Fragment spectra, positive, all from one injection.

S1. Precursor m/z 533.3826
1) 111.080;81 (C7H11O+)
2) 141.054;165 (C7H9O3+)
3) 173.096;49 (C12H13O+)
4) 174.104;44
5) 177.054;141 (C10H9O3+)
6) 181.086;61 (C10H13O3+)
7) 205.122;69 (C13H17O2+)
8) 208.109;76
9) 209.117;116 (C12H17O3+)
10) 219.101;40 (C13H15O3+)
11) 233.117;236 (C14H17O3+)
12) 251.127;999 (C14H19O4+)
13) 252.131;70
14) 533.382;98 (precursor)
Result: Composition C32H53O6+; not identified further. Elutes at 554 s.

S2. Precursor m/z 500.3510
1) 109.101;103 (C8H13+)
2) 117.070;108 (C9H9+)
3) 143.085;95 (C11H11+)
4) 157.101;138 (C12H13+)
5) 161.132;101 (C12H17+)
6) 187.148;87 (C14H19+)
7) 201.164;83 (C15H21+)
8) 213.163;577 (C16H21+)
9) 218.117;98 (C13H16NO2+)
10) 227.179;212 (C17H23+)
11) 283.242;999 (C21H31+)
12) 284.245;99
13) 307.241;174 (C23H31+)
14) 482.342;159 (C34H44NO+)
Result: Precursor ion composition C34H46NO2+; no structure assigned. Elutes at 542 s.

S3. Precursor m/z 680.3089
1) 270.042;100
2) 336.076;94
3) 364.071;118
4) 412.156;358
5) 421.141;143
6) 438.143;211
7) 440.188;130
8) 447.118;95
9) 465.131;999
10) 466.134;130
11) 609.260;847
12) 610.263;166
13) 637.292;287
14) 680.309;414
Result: Unknown. Elutes at 557 s.

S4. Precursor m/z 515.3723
1) 67.054;341 (C5H7+)
2) 81.070;402 (C6H9+)
3) 88.076;441
4) 93.070;444 (C7H9+)
5) 95.085;402 (C7H11+)
6) 105.070;265 (C8H9+)
7) 109.101;278 (C8H13+)
8) 119.085;586 (C9H11+)
9) 133.101;384 (C10H13+)
10) 135.117;707 (C10H15+)
11) 175.148;999 (C13H19+)
12) 177.088;368
13) 203.143;394 (C14H19O+)
14) 372.347;359
Result: Composition C32H51O5+; not identified further. Elutes at 537 s.

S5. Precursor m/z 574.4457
1) 67.054;444 (C5H7+)
2) 81.070;688 (C6H9+)
3) 83.085;247 (C6H11+)
4) 93.070;375 (C7H9+)
5) 95.085;608 (C7H11+)
6) 105.070;243 (C8H9+)
7) 107.085;245 (C8H11+)
8) 109.101;412 (C8H13+)
9) 119.085;489 (C9H11+)
10) 133.101;365 (C10H13+)
11) 135.117;643 (C10H15+)
12) 147.117;328 (C11H15+)
13) 175.148;999 (C13H19+)
14) 203.143;489 (C14H19O+)
Result: Best ion formula, uncertain: C35H60NO5+. Elutes at 550 s.

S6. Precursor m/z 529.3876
1) 67.054;379 (C5H7+)
2) 81.070;433 (C6H9+)
3) 91.054;290 (C7H7+)
4) 93.070;507 (C7H9+)
5) 95.085;426 (C7H11+)
6) 105.070;286 (C8H9+)
7) 107.085;261 (C8H11+)
8) 109.101;334 (C8H13+)
9) 119.085;639 (C9H11+)
10) 133.101;454 (C10H13+)
11) 135.117;786 (C10H15+)
12) 147.117;280 (C11H15+)
13) 175.148;999 (C13H19+)
14) 203.143;399 (C14H19O+)
Result: Composition C33H53O5+; not identified further. Elutes at 550 s.

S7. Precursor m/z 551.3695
1) 57.070;11 (C4H9+)
2) 71.085;9 (C5H11+)
3) 81.070;12 (C6H9+)
4) 85.101;8 (C6H13+)
5) 95.085;11 (C7H11+)
6) 170.154;79
7) 233.117;9 (C14H17O3+)
8) 251.127;40 (C14H19O4+)
9) 261.146;147 (C14H22NaO3+)
10) 262.149;9
11) 313.213;16 (C19H30NaO2+)
12) 366.372;7
13) 424.257;9
14) 551.370;999 (precursor)
Result: Composition C33H52NaO5+; not identified further. Another ion of the same compound would help confirm this. Elutes at 550 s.

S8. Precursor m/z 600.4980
1) 62.060;155 (C2H8NO+)
2) 67.054;61 (C5H7+)
3) 69.070;40 (C5H9+)
4) 81.070;82 (C6H9+)
5) 93.070;41 (C7H9+)
6) 95.085;76 (C7H11+)
7) 196.133;254 (C11H18NO2+)
8) 214.143;175 (C11H20NO3+)
9) 277.216;50 (C18H29O2+)
10) 306.278;304 (C20H36NO+)
11) 320.258;999 (C20H34NO2+)
12) 321.265;90
13) 338.268;198 (C20H36NO3+)
14) 600.489;219
Result: Best ion formula, uncertain: C38H66NO4+. Another ion of the same compound would help confirm this. Elutes at 597 s.

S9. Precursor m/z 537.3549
1) 69.070;19 (C5H9+)
2) 83.085;15 (C6H11+)
3) 107.049;22 (C7H7O+)
4) 149.023;145 (C8H5O3+)
5) 150.027;21
6) 156.138;27
7) 193.049;45 (C10H9O4+)
8) 261.146;168 (C14H22NaO3+)
9) 299.198;21 (C18H28NaO2+)
10) 309.278;208 (C20H37O2+)
11) 310.282;74
12) 311.294;239 (C20H39O2+)
13) 312.297;83
14) 537.354;999 (precursor)
Result: Composition C32H50NaO5+; not identified further. Another ion of the same compound would help confirm this. Elutes at 537 s.

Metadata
Sample origin: Alternaria
Acquired on: Q Exactive
Sample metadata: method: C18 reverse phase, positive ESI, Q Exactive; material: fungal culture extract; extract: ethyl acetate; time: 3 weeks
Dataset: Chemical and Genetic Fungal Diversity
Accession: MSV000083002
